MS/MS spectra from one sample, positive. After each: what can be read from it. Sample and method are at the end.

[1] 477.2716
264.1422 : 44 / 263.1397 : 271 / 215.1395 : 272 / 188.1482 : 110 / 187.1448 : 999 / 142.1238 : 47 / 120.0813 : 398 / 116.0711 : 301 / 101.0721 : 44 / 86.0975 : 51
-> C24H37N4O6+; most likely C24H36N4O6 as [M+H]+. No structure assigned. Class: Polypeptides. Elutes at 215 s.
Peak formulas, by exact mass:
- 86.0975 C5H12N+
- 101.0721 C4H9N2O+
- 116.0711 C5H10NO2+
- 120.0813 C8H10N+
- 142.1238 C8H16NO+
- 187.1448 C9H19N2O2+
- 215.1395 C10H19N2O3+
- 263.1397 C14H19N2O3+
Ranked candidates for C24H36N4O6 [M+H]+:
- CCC(C)C(NC(=O)C(N)C(C)O)C(=O)NC(Cc1ccccc1)C(=O)N1CCCC1C(=O)O (in silico) (0.19)
- CC(C)CC(NC(=O)C(N)C(C)O)C(=O)NC(Cc1ccccc1)C(=O)N1CCCC1C(=O)O (in silico) (0.03)
- none of these (0.78)

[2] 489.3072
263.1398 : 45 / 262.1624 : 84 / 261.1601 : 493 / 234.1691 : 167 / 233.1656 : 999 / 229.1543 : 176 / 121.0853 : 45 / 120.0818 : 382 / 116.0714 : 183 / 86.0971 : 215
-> C26H41N4O5+; most likely C26H40N4O5 as [M+H]+. No structure assigned. Class: Polypeptides. Elutes at 237 s.
Peak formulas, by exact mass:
- 86.0971 C5H12N+
- 116.0714 C5H10NO2+
- 120.0818 C8H10N+
- 233.1656 C14H21N2O+
- 261.1601 C15H21N2O2+
- 263.1398 C14H19N2O3+

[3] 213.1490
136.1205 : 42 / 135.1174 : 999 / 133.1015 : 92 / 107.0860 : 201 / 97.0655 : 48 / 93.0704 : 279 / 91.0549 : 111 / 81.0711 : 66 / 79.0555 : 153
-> Ion formula C12H21O3+; adduct and structure open. Elutes at 192 s.
Peak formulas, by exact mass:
- 79.0555 C6H7+ loss of C6H14O3
- 81.0711 C6H9+ loss of C6H12O3
- 91.0549 C7H7+ loss of C5H14O3
- 93.0704 C7H9+ loss of C5H12O3
- 97.0655 C6H9O+ loss of C6H12O2
- 107.0860 C8H11+ loss of C4H10O3
- 133.1015 C10H13+ loss of C2H8O3
- 135.1174 C10H15+ loss of C2H6O3
Ranked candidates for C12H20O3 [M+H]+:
- Dihydrojasmonic Acid, CCCCCC1C(=O)CCC1CC(=O)O (0.19)
- none of these (0.81)

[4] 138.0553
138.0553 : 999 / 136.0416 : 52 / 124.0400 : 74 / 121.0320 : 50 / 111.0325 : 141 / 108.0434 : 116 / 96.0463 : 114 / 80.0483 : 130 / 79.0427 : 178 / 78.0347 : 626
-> Ion formula C7H8NO2+; adduct and structure open. Class: Pyridines and derivatives. Elutes at 96 s.
Peak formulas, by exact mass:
- 78.0347 C5H4N+ loss of C2H4O2
- 79.0427 C5H5N+•
- 111.0325 C5H5NO2+•
- 124.0400 C6H6NO2+ loss of CH2
- 138.0553 C7H8NO2+ precursor

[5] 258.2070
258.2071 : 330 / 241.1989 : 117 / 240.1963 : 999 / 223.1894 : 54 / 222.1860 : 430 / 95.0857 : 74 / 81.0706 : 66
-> C14H28NO3+; most likely C14H27NO3 as [M+H]+. No structure assigned. Elutes at 190 s.
Peak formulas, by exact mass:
- 81.0706 C6H9+ loss of C8H19NO3
- 95.0857 C7H11+ loss of C7H17NO3
- 222.1860 C14H24NO+ loss of 2 H2O
- 240.1963 C14H26NO2+ loss of H2O
- 258.2071 C14H28NO3+ precursor
Ranked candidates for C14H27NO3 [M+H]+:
- CC1NC(CCCCCCCC(=O)O)CCC1O (0.21)
- none of these (0.79)

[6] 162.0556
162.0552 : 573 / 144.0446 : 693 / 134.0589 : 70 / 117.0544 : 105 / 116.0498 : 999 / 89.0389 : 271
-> C9H8NO2+; most likely C9H7NO2 as [M+H]+. No structure assigned. Class: Quinolines and derivatives. Elutes at 174 s.
Peak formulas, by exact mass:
- 89.0389 C7H5+ loss of C2H3NO2
- 116.0498 C8H6N+ loss of CH2O2
- 144.0446 C9H6NO+ loss of H2O
- 162.0552 C9H8NO2+ precursor

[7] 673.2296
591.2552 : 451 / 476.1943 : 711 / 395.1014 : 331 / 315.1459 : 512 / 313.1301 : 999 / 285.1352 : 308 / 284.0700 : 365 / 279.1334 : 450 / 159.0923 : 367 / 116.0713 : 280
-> C30H37N6O10S+; most likely C30H36N6O10S as [M+H]+. No structure assigned. Class: Polypeptides. Elutes at 201 s.
Peak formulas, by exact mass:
- 116.0713 C5H10NO2+
- 159.0923 C10H11N2+

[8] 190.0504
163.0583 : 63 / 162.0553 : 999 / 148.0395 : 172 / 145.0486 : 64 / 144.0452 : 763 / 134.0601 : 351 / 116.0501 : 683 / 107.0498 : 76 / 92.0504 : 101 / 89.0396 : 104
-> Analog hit: 3-Cyano-7-hydroxycoumarin | N#Cc1cc2ccc(O)cc2oc1=O | [M+H]+ | delta +2.0157 | +H2. So [M+H]+ of C10H7NO3. Likely change: two more hydrogens (a reduced form). The formula is firmer than the structure. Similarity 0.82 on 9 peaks. Elutes at 142 s.
Peak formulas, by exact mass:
- 89.0396 C7H5+ loss of C3H3NO3
- 107.0498 C7H7O+ loss of C3HNO2
- 116.0501 C8H6N+ loss of C2H2O3
- 134.0601 C8H8NO+ loss of C2O2
- 144.0452 C9H6NO+ loss of CH2O2
- 162.0553 C9H8NO2+ loss of CO

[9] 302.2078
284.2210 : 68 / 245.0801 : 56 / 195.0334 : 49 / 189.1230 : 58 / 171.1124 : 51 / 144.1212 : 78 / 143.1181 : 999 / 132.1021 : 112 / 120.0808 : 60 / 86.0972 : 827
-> C14H28N3O4+; most likely C14H27N3O4 as [M+H]+. No structure assigned. Elutes at 190 s.
Peak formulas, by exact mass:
- 86.0972 C5H12N+
- 120.0808 C8H10N+ loss of C6H18N2O4
- 132.1021 C6H14NO2+ loss of C8H14N2O2
- 143.1181 C7H15N2O+ loss of C7H13NO3
Ranked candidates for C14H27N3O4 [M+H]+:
- Gly-Ile-Ile, CCC(C)C(NC(=O)C(NC(=O)CN)C(C)CC)C(=O)O (0.17)
- Gly-Leu-Ile, CCC(C)C(NC(=O)C(CC(C)C)NC(=O)CN)C(=O)O (0.05)
- Gly-Ile-Leu, CCC(C)C(NC(=O)CN)C(=O)NC(CC(C)C)C(=O)O (0.04)
- none of these (0.74)

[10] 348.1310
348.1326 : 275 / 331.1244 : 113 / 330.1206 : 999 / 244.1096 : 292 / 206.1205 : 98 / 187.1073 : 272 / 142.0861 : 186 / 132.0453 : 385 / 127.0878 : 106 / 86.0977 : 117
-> C15H18N5O5+ fits the precursor and fragments; [M+H]+ of C15H17N5O5. Structure not assigned. Elutes at 168 s.
Peak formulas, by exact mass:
- 86.0977 C5H12N+
- 127.0878 C6H11N2O+
- 132.0453 C8H6NO+
- 142.0861 C7H12NO2+
- 244.1096 C13H14N3O2+ loss of C2H4N2O3
- 330.1206 C15H16N5O4+ loss of H2O
- 348.1326 C15H18N5O5+ precursor

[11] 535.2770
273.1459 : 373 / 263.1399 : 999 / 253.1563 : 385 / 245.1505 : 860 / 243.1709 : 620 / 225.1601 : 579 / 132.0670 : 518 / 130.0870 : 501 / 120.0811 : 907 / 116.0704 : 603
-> C26H39N4O8+; most likely C26H38N4O8 as [M+H]+. No structure assigned. Class: Polypeptides. Elutes at 220 s.
Peak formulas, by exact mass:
- 116.0704 C5H10NO2+
- 120.0811 C8H10N+
- 130.0870 C6H12NO2+
- 132.0670 C5H10NO3+
- 225.1601 C12H21N2O2+
- 243.1709 C12H23N2O3+
- 245.1505 C11H21N2O4+
- 253.1563 C13H21N2O3+
- 263.1399 C14H19N2O3+
- 273.1459 C12H21N2O5+

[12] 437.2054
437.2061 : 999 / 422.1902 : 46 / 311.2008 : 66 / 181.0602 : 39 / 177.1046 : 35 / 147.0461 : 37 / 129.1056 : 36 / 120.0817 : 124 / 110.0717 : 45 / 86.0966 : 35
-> C23H30N2NaO5+; most likely C23H30N2O5 as [M+Na]+. No structure assigned. Class: Phenols. This ion alone may not settle the call. Elutes at 229 s.
Peak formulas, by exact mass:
- 86.0966 C5H12N+
- 120.0817 C8H10N+
- 311.2008 C21H27O2+ loss of C2H3N2NaO3
- 437.2061 C23H30N2NaO5+ precursor

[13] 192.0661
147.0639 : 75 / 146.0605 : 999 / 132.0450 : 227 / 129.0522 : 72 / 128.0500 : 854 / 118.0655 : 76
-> C10H9NO3, seen as [M+H]+. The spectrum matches (2-oxo-2,3-dihydro-1H-indol-3-yl)acetic acid, O=C(O)CC1C(=O)Nc2ccccc21 (MSI level 2). Compound class: Organoheterocyclic compounds > Indoles and derivatives. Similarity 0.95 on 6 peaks. Elutes at 172 s.
Peak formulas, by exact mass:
- 118.0655 C8H8N+ loss of C2H2O3
- 128.0500 C9H6N+ loss of CH2O2 + H2O
- 132.0450 C8H6NO+ loss of C2H4O2
- 146.0605 C9H8NO+ loss of CH2O2

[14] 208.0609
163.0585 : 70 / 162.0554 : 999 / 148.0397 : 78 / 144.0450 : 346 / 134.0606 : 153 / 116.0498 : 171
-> Ion formula C10H10NO4+; adduct and structure open. Class: Indoles and derivatives. Elutes at 136 s.
Peak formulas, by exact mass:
- 116.0498 C8H6N+ loss of C2H4O4
- 134.0606 C8H8NO+ loss of C2H2O3
- 144.0450 C9H6NO+ loss of CH2O2 + H2O
- 148.0397 C8H6NO2+ loss of C2H4O2
- 162.0554 C9H8NO2+ loss of CH2O2

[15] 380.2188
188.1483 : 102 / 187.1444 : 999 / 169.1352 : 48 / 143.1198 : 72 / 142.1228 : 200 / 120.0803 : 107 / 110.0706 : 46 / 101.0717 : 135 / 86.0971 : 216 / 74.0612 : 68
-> C19H30N3O5+; most likely C19H29N3O5 as [M+H]+. No structure assigned. Class: Polypeptides. Elutes at 200 s.
Peak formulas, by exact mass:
- 74.0612 C3H8NO+
- 86.0971 C5H12N+
- 101.0717 C4H9N2O+
- 120.0803 C8H10N+
- 142.1228 C8H16NO+
- 169.1352 C9H17N2O+
- 187.1444 C9H19N2O2+ loss of C10H11NO3
Ranked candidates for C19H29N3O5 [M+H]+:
- Thr-Ile-Phe, CCC(C)C(NC(=O)C(N)C(C)O)C(=O)NC(Cc1ccccc1)C(=O)O (0.44)
- Thr-Leu-Phe, CC(C)CC(NC(=O)C(N)C(C)O)C(=O)NC(Cc1ccccc1)C(=O)O (0.07)
- none of these (0.49)

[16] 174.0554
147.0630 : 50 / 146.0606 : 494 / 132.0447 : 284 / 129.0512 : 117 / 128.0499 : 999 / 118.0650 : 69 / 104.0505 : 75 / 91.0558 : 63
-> Level 3: related to the [M+H]+ ion of (2-oxo-2,3-dihydro-1H-indol-3-yl)acetic acid, O=C(O)CC1C(=O)Nc2ccccc21, with -H2O (-18.0106 Da). Ion formula C10H8NO2+. Probably water lost: an anhydro form, or an in-source dehydration ion of the same compound; the site is not known. Elutes at 171 s.
Peak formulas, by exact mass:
- 104.0505 C7H6N+ loss of C3H2O2
- 118.0650 C8H8N+ loss of C2O2
- 128.0499 C9H6N+ loss of CH2O2
- 132.0447 C8H6NO+ loss of C2H2O
- 146.0606 C9H8NO+ loss of CO

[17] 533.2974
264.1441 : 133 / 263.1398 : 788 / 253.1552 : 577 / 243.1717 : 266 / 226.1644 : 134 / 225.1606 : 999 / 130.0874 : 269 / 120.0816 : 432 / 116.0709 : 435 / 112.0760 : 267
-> C27H41N4O7+; most likely C27H40N4O7 as [M+H]+. No structure assigned. Elutes at 213 s.
Peak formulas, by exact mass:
- 112.0760 C6H10NO+
- 116.0709 C5H10NO2+
- 120.0816 C8H10N+
- 130.0874 C6H12NO2+
- 225.1606 C12H21N2O2+
- 243.1717 C12H23N2O3+
- 253.1552 C13H21N2O3+
- 263.1398 C14H19N2O3+

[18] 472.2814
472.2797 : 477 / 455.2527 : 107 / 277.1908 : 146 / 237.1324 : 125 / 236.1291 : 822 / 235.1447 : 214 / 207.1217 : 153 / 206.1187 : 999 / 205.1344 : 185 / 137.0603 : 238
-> C26H38N3O5+; most likely C26H37N3O5 as [M+H]+. No structure assigned. Class: Phenols. Elutes at 201 s.
Peak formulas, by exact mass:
- 137.0603 C8H9O2+
- 205.1344 C12H17N2O+
- 206.1187 C12H16NO2+
- 235.1447 C13H19N2O2+
- 236.1291 C13H18NO3+
- 472.2797 C26H38N3O5+ precursor
Ranked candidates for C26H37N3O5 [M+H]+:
- COc1cc(CCC(=O)NCCCN(CCCCN)C(=O)CCc2ccc(O)cc2)ccc1O (in silico) (0.12)
- COc1cc(CCC(=O)N(CCCCN)CCCNC(=O)CCc2ccc(O)cc2)ccc1O (in silico) (0.05)
- none of these (0.83)

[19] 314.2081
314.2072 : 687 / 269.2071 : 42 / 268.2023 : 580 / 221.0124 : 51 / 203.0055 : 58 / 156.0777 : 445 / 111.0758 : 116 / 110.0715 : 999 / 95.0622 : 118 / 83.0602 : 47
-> Ion formula C15H28N3O4+; adduct and structure open. Elutes at 96 s.
Peak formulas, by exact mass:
- 83.0602 C4H7N2+
- 110.0715 C5H8N3+
- 156.0777 C6H10N3O2+ loss of C9H18O2
- 268.2023 C14H26N3O2+ loss of CH2O2
- 314.2072 C15H28N3O4+ precursor

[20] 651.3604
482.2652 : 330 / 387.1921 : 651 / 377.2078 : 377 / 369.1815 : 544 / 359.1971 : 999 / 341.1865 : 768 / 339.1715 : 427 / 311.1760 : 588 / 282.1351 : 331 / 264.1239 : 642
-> C32H51N4O10+; most likely C32H50N4O10 as [M+H]+. No structure assigned. Class: Carboxylic acids and derivatives. Elutes at 234 s.
Peak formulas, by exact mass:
- 264.1239 C14H18NO4+
- 282.1351 C14H20NO5+
- 311.1760 C19H23N2O2+
- 339.1715 C20H23N2O3+
- 341.1865 C20H25N2O3+
- 359.1971 C20H27N2O4+
- 369.1815 C21H25N2O4+
- 377.2078 C20H29N2O5+
- 387.1921 C21H27N2O5+
- 482.2652 C24H38N2O8+•
Ranked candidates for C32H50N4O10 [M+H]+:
- CC(C)CC(NC(=O)C(Cc1ccccc1)NCC(=O)C(O)C(O)C(O)CO)C(=O)NC(CC(C)C)C(=O)N1CCCC1C(=O)O (in silico) (0.18)
- none of these (0.82)

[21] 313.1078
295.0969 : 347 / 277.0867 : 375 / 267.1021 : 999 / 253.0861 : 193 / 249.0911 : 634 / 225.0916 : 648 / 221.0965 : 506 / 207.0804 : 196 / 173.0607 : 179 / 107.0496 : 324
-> Ion formula C18H17O5+; adduct and structure open. Elutes at 229 s.
Peak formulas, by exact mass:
- 107.0496 C7H7O+
- 173.0607 C11H9O2+ loss of C7H8O3
- 207.0804 C15H11O+ loss of C3H6O4
- 221.0965 C16H13O+ loss of C2H4O4
- 225.0916 C15H13O2+ loss of C3H4O3
- 249.0911 C17H13O2+ loss of CH2O2 + H2O
- 253.0861 C16H13O3+ loss of C2H4O2
- 267.1021 C17H15O3+ loss of CH2O2
- 277.0867 C18H13O3+ loss of 2 H2O
- 295.0969 C18H15O4+ loss of H2O

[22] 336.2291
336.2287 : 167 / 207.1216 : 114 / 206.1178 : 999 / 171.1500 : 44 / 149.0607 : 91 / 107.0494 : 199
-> C18H30N3O3+; most likely C18H29N3O3 as [M+H]+. No structure assigned. Class: Phenols. Elutes at 147 s.
Peak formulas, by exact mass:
- 107.0494 C7H7O+
- 149.0607 C9H9O2+ loss of C9H21N3O
- 171.1500 C9H19N2O+ loss of C9H11NO2
- 206.1178 C12H16NO2+ loss of C6H14N2O
- 336.2287 C18H30N3O3+ precursor
Ranked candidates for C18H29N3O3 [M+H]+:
- CC(=O)NCCCCNCCCNC(=O)CCc1ccc(O)cc1 (in silico) (0.22)
- none of these (0.78)

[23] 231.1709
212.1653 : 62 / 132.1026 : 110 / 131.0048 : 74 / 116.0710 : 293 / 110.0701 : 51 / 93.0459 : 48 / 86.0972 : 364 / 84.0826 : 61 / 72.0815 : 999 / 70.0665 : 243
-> C11H23N2O3+; most likely C11H22N2O3 as [M+H]+. No structure assigned. Class: Carboxylic acids and derivatives. Elutes at 100 s.
Peak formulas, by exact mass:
- 72.0815 C4H10N+ loss of C7H13NO3
- 86.0972 C5H12N+ loss of C6H11NO3
- 93.0459 C5H5N2+ loss of C6H18O3
- 116.0710 C5H10NO2+ loss of C6H13NO
- 132.1026 C6H14NO2+ loss of C5H9NO

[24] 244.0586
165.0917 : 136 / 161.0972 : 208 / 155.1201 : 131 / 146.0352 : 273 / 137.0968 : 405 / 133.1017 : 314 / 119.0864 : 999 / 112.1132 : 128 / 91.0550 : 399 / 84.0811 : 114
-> C11H11NNaO4+; most likely C11H11NO4 as [M+Na]+. No structure assigned. This ion alone may not settle the call. Elutes at 194 s.
Peak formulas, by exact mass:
- 91.0550 C7H7+ loss of C4H4NNaO4
- 119.0864 C9H11+ loss of C2NNaO4
- 146.0352 C7H7NaO2+•

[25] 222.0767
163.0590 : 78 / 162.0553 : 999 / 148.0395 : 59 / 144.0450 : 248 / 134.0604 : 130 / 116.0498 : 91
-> C11H12NO4+; most likely C11H11NO4 as [M+H]+. No structure assigned. Class: Indoles and derivatives. Elutes at 193 s.
Peak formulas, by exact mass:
- 116.0498 C8H6N+ loss of C3H6O4
- 134.0604 C8H8NO+ loss of C3H4O3
- 144.0450 C9H6NO+ loss of C2H6O3
- 148.0395 C8H6NO2+ loss of C3H6O2
- 162.0553 C9H8NO2+ loss of C2H4O2
Ranked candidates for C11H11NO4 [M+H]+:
- 3,5-dihydroxy-3-(2-oxopropyl)-1H-indol-2-one, CC(=O)CC1(O)C(=O)Nc2ccc(O)cc21 (0.22)
- Methyl 5-hydroxyoxindole-3-acetate, COC(=O)CC1C(=O)Nc2ccc(O)cc21 (0.16)
- (7-hydroxy-2-oxo-3,4-dihydro-1H-quinolin-3-yl) acetate, CC(=O)OC1Cc2ccc(O)cc2NC1=O (0.03)
- none of these (0.59)

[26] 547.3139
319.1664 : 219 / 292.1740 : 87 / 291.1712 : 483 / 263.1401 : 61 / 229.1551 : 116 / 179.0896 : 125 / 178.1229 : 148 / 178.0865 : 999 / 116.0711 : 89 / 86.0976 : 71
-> C28H43N4O7+; most likely C28H42N4O7 as [M+H]+. No structure assigned. Elutes at 243 s.
Peak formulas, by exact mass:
- 86.0976 C5H12N+
- 116.0711 C5H10NO2+
- 178.0865 C10H12NO2+
- 178.1229 C11H16NO+
- 229.1551 C11H21N2O3+
- 263.1401 C14H19N2O3+
- 291.1712 C16H23N2O3+
- 319.1664 C17H23N2O4+

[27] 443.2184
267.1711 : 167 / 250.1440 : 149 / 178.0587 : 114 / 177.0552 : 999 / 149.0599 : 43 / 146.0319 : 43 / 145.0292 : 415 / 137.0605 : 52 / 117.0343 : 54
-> Ion formula C24H31N2O6+; adduct and structure open. Class: Cinnamic acids and derivatives. Elutes at 244 s.
Peak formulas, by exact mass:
- 117.0343 C8H5O+
- 137.0605 C8H9O2+
- 145.0292 C9H5O2+
- 149.0599 C9H9O2+
- 177.0552 C10H9O3+
- 250.1440 C14H20NO3+ loss of C10H11NO3
- 267.1711 C14H23N2O3+ loss of C10H8O3

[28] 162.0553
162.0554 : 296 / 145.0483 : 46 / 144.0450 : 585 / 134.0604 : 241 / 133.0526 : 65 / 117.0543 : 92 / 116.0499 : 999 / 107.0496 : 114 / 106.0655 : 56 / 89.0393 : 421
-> Ion formula C9H8NO2+; adduct and structure open. Class: Quinolines and derivatives. Elutes at 140 s.
Peak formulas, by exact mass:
- 89.0393 C7H5+ loss of C2H3NO2
- 106.0655 C7H8N+ loss of C2O2
- 107.0496 C7H7O+ loss of C2HNO
- 116.0499 C8H6N+ loss of CH2O2
- 134.0604 C8H8NO+ loss of CO
- 144.0450 C9H6NO+ loss of H2O
- 162.0554 C9H8NO2+ precursor

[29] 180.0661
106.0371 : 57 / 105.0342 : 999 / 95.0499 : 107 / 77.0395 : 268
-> Ion formula C9H10NO3+; adduct and structure open. Class: Benzene and substituted derivatives. Elutes at 117 s.
Peak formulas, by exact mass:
- 77.0395 C6H5+ loss of C3H5NO3
- 95.0499 C6H7O+ loss of C3H3NO2
- 105.0342 C7H5O+ loss of C2H5NO2

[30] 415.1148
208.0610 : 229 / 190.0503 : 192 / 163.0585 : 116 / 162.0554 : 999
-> Ion formula C20H19N2O8+; adduct and structure open. Elutes at 139 s.
Peak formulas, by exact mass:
- 162.0554 C9H8NO2+
- 190.0503 C10H8NO3+
- 208.0610 C10H10NO4+
Ranked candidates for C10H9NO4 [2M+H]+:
- 2-(6-hydroxy-2-oxo-1,3-dihydroindol-3-yl)acetic acid, O=C(O)CC1C(=O)Nc2cc(O)ccc21 (0.29)
- 2-(5-hydroxy-2-oxo-1,3-dihydroindol-3-yl)acetic acid, O=C(O)CC1C(=O)Nc2ccc(O)cc21 (in silico) (0.07)
- 2-(7-hydroxy-2-oxo-1,3-dihydroindol-3-yl)acetic acid, O=C(O)CC1C(=O)Nc2c(O)cccc21 (0.03)
- 8-hydroxy-2-oxo-3,4-dihydro-1H-quinoline-4-carboxylic acid, O=C1CC(C(=O)O)c2cccc(O)c2N1 (0.03)
- none of these (0.58)

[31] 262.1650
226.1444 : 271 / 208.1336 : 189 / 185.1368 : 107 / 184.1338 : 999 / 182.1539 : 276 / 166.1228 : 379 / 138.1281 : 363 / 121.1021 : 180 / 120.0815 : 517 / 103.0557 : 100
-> C12H24NO5+; most likely C12H23NO5 as [M+H]+. No structure assigned. Elutes at 167 s.
Peak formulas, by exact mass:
- 120.0815 C8H10N+ loss of C4H14O5
- 121.1021 C9H13+ loss of C3H11NO5
- 138.1281 C9H16N+ loss of C3H8O5
- 166.1228 C10H16NO+ loss of C2H8O4
- 182.1539 C11H20NO+ loss of CH4O4
- 184.1338 C10H18NO2+ loss of C2H6O3
- 208.1336 C12H18NO2+ loss of 3 H2O
- 226.1444 C12H20NO3+ loss of 2 H2O

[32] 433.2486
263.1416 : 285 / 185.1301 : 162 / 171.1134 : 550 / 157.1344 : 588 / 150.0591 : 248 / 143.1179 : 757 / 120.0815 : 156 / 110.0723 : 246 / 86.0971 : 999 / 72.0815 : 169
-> C19H37N4O5S+; most likely C19H36N4O5S as [M+H]+. No structure assigned. Class: Polypeptides. Elutes at 194 s.
Peak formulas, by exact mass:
- 72.0815 C4H10N+
- 86.0971 C5H12N+
- 110.0723 C5H8N3+
- 120.0815 C8H10N+
- 143.1179 C7H15N2O+
- 150.0591 C5H12NO2S+
- 157.1344 C8H17N2O+
- 171.1134 C8H15N2O2+
- 185.1301 C9H17N2O2+

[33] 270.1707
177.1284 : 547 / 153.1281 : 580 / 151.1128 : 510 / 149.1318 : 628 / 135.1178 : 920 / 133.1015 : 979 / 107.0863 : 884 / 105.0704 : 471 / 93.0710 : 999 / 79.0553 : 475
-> C14H24NO4+; most likely C14H23NO4 as [M+H]+. No structure assigned. Class: Carboxylic acids and derivatives. Elutes at 224 s.
Peak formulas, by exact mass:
- 79.0553 C6H7+ loss of C8H17NO4
- 93.0710 C7H9+ loss of C7H15NO4
- 105.0704 C8H9+ loss of C6H15NO4
- 107.0863 C8H11+ loss of C6H13NO4
- 133.1015 C10H13+ loss of C4H11NO4
- 135.1178 C10H15+ loss of C4H9NO4
- 151.1128 C10H15O+ loss of C4H9NO3
- 153.1281 C10H17O+ loss of C4H7NO3
- 177.1284 C12H17O+ loss of C2H7NO3
Ranked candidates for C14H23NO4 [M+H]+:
- CCCCCC1C(=O)CCC1CC(=O)NCC(=O)O (in silico) (0.12)
- none of these (0.88)

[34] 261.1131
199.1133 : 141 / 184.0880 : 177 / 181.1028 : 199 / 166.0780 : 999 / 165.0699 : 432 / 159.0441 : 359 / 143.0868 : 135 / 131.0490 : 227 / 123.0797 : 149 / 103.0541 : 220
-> Ion formula C15H17O4+; adduct and structure open. Elutes at 236 s.
Peak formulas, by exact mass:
- 103.0541 C8H7+ loss of C7H10O4
- 131.0490 C9H7O+ loss of C6H10O3
- 143.0868 C11H11+ loss of C4H6O4
- 159.0441 C10H7O2+ loss of C5H10O2
- 165.0699 C13H9+ loss of C2H8O4
- 166.0780 C13H10+•
- 181.1028 C14H13+ loss of CH4O4
- 199.1133 C14H15O+ loss of CH2O3

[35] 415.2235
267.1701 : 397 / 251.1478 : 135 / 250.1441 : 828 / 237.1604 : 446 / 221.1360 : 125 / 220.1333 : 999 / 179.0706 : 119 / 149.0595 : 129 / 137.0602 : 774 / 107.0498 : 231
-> C23H31N2O5+; most likely C23H30N2O5 as [M+H]+. No structure assigned. Class: Phenols. Elutes at 228 s.
Peak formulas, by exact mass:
- 107.0498 C7H7O+
- 137.0602 C8H9O2+
- 149.0595 C9H9O2+
- 179.0706 C10H11O3+
- 220.1333 C13H18NO2+ loss of C10H13NO3
- 237.1604 C13H21N2O2+ loss of C10H10O3
- 250.1441 C14H20NO3+ loss of C9H11NO2
Ranked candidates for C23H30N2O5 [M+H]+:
- COc1cc(CCC(=O)NCCCCNC(=O)CCc2ccc(O)cc2)ccc1O (in silico) (0.20)
- none of these (0.80)

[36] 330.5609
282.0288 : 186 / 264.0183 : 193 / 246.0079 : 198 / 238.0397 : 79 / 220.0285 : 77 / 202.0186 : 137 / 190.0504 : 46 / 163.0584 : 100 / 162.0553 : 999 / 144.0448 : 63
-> Not annotated. Elutes at 140 s.

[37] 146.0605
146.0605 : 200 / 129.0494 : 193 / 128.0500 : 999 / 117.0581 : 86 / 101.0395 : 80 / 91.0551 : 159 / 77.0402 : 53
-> Ion formula C9H8NO+; adduct and structure open. Class: Isoquinolines and derivatives. Possibly formed in the source. Elutes at 173 s.
Peak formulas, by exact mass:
- 91.0551 C7H7+ loss of C2HNO
- 101.0395 C8H5+ loss of CH3NO
- 128.0500 C9H6N+ loss of H2O
- 146.0605 C9H8NO+ precursor

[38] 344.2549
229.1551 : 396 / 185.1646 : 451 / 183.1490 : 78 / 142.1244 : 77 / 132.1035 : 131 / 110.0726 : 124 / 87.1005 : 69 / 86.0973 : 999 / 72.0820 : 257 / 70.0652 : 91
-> C17H34N3O4+; most likely C17H33N3O4 as [M+H]+. No structure assigned. Elutes at 198 s.
Peak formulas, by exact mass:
- 70.0652 C4H8N+
- 72.0820 C4H10N+
- 86.0973 C5H12N+
- 110.0726 C5H8N3+
- 183.1490 C10H19N2O+ loss of C7H15NO3
- 185.1646 C10H21N2O+ loss of C7H13NO3
- 229.1551 C11H21N2O3+ loss of C6H13NO

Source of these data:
Organism or sample type: Mus musculus
Acquired on: maXis
Preparation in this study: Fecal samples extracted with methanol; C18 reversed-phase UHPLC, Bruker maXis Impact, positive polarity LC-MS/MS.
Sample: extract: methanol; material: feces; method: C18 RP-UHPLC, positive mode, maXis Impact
Project: SEED Mouse Fecal
MassIVE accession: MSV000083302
